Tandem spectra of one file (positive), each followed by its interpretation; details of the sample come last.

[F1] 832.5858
124.9997 ; intensité 4 = C2H6O4P+
184.0737 ; intensité 100 = C5H15NO4P+
185.0776 ; intensité 8
186.0799 ; intensité 4
331.1466 ; intensité 4
337.2779 ; intensité 3
828.5703 ; intensité 3
829.6032 ; intensité 4
830.5433 ; intensité 7
832.5879 ; intensité 13 = C48H83NO8P+ (precursor)
Identity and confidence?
PC 40:7, C48H82NO8P, [M+H]+; phosphatidylcholine by its class-specific fragments. Elutes at 598 s.

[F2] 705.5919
118.1077 ; intensité 6
121.0986 ; intensité 5 = C4H13N2O2+
164.0948 ; intensité 5
169.9119 ; intensité 6
171.1275 ; intensité 5
175.1307 ; intensité 5
179.1012 ; intensité 6
184.0728 ; intensité 100 = C5H15NO4P+
184.1118 ; intensité 5 = C13H14N+
185.0758 ; intensité 10
190.1223 ; intensité 6 = C12H16NO+
231.1515 ; intensité 4
251.2391 ; intensité 4 = C17H31O+
262.1949 ; intensité 5
328.2974 ; intensité 6
391.2845 ; intensité 6
406.3286 ; intensité 4
463.2970 ; intensité 4
512.4422 ; intensité 5
530.4538 ; intensité 10
540.4592 ; intensité 4
545.5085 ; intensité 4 = C33H70O3P+ (C6H12N2O3 lost)
548.4529 ; intensité 6
549.4762 ; intensité 21 = C30H66N2O4P+ (C9H16O2 lost)
550.4871 ; intensité 6
649.4624 ; intensité 5
692.5121 ; intensité 19
693.5155 ; intensité 8
702.5659 ; intensité 11
703.4761 ; intensité 10
703.5490 ; intensité 10
705.5881 ; intensité 36 = C39H82N2O6P+ (precursor)
Identity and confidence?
Lipid: SM 34:0;O2 (C39H81N2O6P, [M+H]+). Elutes at 605 s.

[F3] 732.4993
109.1013 ; intensité 10 = C8H13+
119.0818 ; intensité 9
131.0827 ; intensité 16
184.0737 ; intensité 51 = C5H15NO4P+
185.0814 ; intensité 11 = C9H13O4+
260.1644 ; intensité 19 = C16H22NO2+
265.2518 ; intensité 9 = C18H33O+
272.1631 ; intensité 11
273.1750 ; intensité 8
282.1490 ; intensité 15
300.1574 ; intensité 14 = C11H27NO6P+
306.1666 ; intensité 10
320.2532 ; intensité 12
328.1558 ; intensité 10 = C19H22NO4+
328.2687 ; intensité 9
346.1664 ; intensité 16
347.1597 ; intensité 8 = C16H28O6P+
359.2581 ; intensité 53 = C23H35O3+
360.2577 ; intensité 8
378.2722 ; intensité 26
383.1952 ; intensité 9
482.2734 ; intensité 17
576.5056 ; intensité 14
595.5088 ; intensité 27 = C40H67O3+ (C2H4NO4P lost)
596.5073 ; intensité 10 = C39H66NO3+ (C3H5O4P lost)
670.4213 ; intensité 12 = C39H61NO6P+ (C3H10O lost)
671.4443 ; intensité 10 = C40H64O6P+ (C2H7NO lost)
672.4390 ; intensité 11 = C39H63NO6P+ (C3H8O lost)
673.4524 ; intensité 9
728.6156 ; intensité 8
729.5801 ; intensité 16
730.4518 ; intensité 74
730.5523 ; intensité 19
730.6096 ; intensité 10
730.9865 ; intensité 9
732.4974 ; intensité 100 = C42H71NO7P+ (precursor)
Which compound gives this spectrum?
Lipid: PC O-34:8 (C42H70NO7P, [M+H]+). Elutes at 610 s.

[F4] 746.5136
91.0516 ; intensité 5
124.9976 ; intensité 7
131.0696 ; intensité 5 = C6H11O3+
147.1158 ; intensité 7 = C11H15+
161.1338 ; intensité 6 = C12H17+
163.1115 ; intensité 5 = C11H15O+
175.1257 ; intensité 10
184.0731 ; intensité 100 = C5H15NO4P+
185.0750 ; intensité 8
186.0745 ; intensité 6
186.1277 ; intensité 8 = C13H16N+
225.0434 ; intensité 5
236.0984 ; intensité 5
273.1828 ; intensité 11
277.1578 ; intensité 6
278.2751 ; intensité 5
335.1615 ; intensité 4 = C15H28O6P+
343.1126 ; intensité 5
359.2561 ; intensité 8 = C23H35O3+
361.2788 ; intensité 7
369.2566 ; intensité 5
390.2666 ; intensité 5 = C23H36NO4+
477.3153 ; intensité 6 = C28H46O4P+
478.3220 ; intensité 6
552.3676 ; intensité 5
560.5370 ; intensité 4
573.3186 ; intensité 6
583.3806 ; intensité 5
609.5161 ; intensité 6
663.4910 ; intensité 7
686.4733 ; intensité 5
738.4615 ; intensité 4
742.5997 ; intensité 10
743.5941 ; intensité 5
744.5759 ; intensité 8
746.5076 ; intensité 33 = C43H73NO7P+ (precursor)
Which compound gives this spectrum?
Ion formula probably C43H73NO7P+. Class: Glycerophospholipids. Elutes at 619 s.

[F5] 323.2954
121.1040 ; intensité 5
123.1179 ; intensité 4 = C9H15+
133.0947 ; intensité 3
147.1171 ; intensité 5 = C11H15+ (C10H24O2 lost)
155.1064 ; intensité 10 = C9H15O2+ (C12H24 lost)
155.1432 ; intensité 4 = C10H19O+ (C11H20O lost)
165.1281 ; intensité 5 = C11H17O+ (C10H22O lost)
183.1376 ; intensité 51 = C11H19O2+ (C10H20 lost)
184.1451 ; intensité 8
305.2840 ; intensité 12 = C21H37O+ (H2O lost)
321.1429 ; intensité 6
321.2791 ; intensité 6
323.2944 ; intensité 100 = C21H39O2+ (precursor)
Best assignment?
Ion formula probably C21H39O2+. Elutes at 635 s.
Candidates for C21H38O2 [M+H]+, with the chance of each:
- decyl undec-10-ynoate, C#CCCCCCCCCC(=O)OCCCCCCCCCC: 0.17
- not listed: 0.83

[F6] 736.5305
91.0548 ; intensité 16 = C7H7+
107.0855 ; intensité 18 = C8H11+
131.0856 ; intensité 15 = C10H11+
133.0986 ; intensité 18
144.0981 ; intensité 16
163.0785 ; intensité 19
184.0733 ; intensité 95 = C5H15NO4P+
236.1469 ; intensité 35
253.0647 ; intensité 15
260.2368 ; intensité 21 = C18H30N+
273.2243 ; intensité 19
359.2578 ; intensité 60 = C23H35O3+
360.2679 ; intensité 15
378.2755 ; intensité 58 = C19H41NO4P+
379.2829 ; intensité 26 = C23H39O4+
474.3757 ; intensité 40
475.3719 ; intensité 18
482.2732 ; intensité 16
496.3511 ; intensité 17
500.3922 ; intensité 68
501.3952 ; intensité 26
502.4222 ; intensité 15
558.4850 ; intensité 37
560.4924 ; intensité 16
595.5064 ; intensité 25
597.5242 ; intensité 59 = C40H69O3+ (C2H6NO4P lost)
598.5324 ; intensité 48
663.4969 ; intensité 37
704.5226 ; intensité 29
720.5383 ; intensité 65
721.5552 ; intensité 51
722.5170 ; intensité 18 = C41H73NO7P+ (CH2 lost)
732.5562 ; intensité 32
733.5410 ; intensité 63
734.5490 ; intensité 48
736.5278 ; intensité 100 = C42H75NO7P+ (precursor)
Which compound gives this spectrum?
Level 4: C42H75NO7P+. Elutes at 639 s.

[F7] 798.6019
184.0733 ; intensité 100 = C5H15NO4P+
185.0754 ; intensité 5
794.5917 ; intensité 4
795.5804 ; intensité 4
798.6002 ; intensité 27 = C45H85NO8P+ (precursor)
Best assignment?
Composition C45H85NO8P+; not identified further. Class: Glycerophospholipids. Elutes at 649 s.

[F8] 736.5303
153.0581 ; intensité 13
181.0600 ; intensité 13
184.0746 ; intensité 85
185.0768 ; intensité 14
235.0640 ; intensité 18
236.1501 ; intensité 17
237.1555 ; intensité 13
241.1908 ; intensité 16
254.2478 ; intensité 20 = C16H32NO+
258.2219 ; intensité 16 = C18H28N+
272.2549 ; intensité 19
282.2758 ; intensité 16
359.2617 ; intensité 16
378.2792 ; intensité 15
474.3781 ; intensité 25
500.3926 ; intensité 46
536.5025 ; intensité 23 = C34H66NO3+
554.5077 ; intensité 19
558.4858 ; intensité 47
559.4897 ; intensité 24
572.5237 ; intensité 100
573.5306 ; intensité 35
574.5396 ; intensité 13
576.4977 ; intensité 17 = C36H66NO4+ (C6H9O3P lost)
596.5212 ; intensité 15
597.5238 ; intensité 39 = C40H69O3+ (C2H6NO4P lost)
598.5322 ; intensité 17
720.5382 ; intensité 60
721.5422 ; intensité 21
722.5206 ; intensité 19
732.5482 ; intensité 25
733.4969 ; intensité 17
733.5425 ; intensité 15
734.5082 ; intensité 34
734.6378 ; intensité 24
736.5281 ; intensité 72 = C42H75NO7P+ (precursor)
What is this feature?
Level 4: C42H75NO7P+. Elutes at 653 s.

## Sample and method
Species: Tunicata
MS platform: Bruker Maxis qTOF
Preparation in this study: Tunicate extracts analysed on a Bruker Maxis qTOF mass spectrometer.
Sample metadata: material: tunicate extract; method: Bruker Maxis qTOF; setting: South Africa marine collection
Project: South African Tunicate Collection
Tags: Tunicates
MassIVE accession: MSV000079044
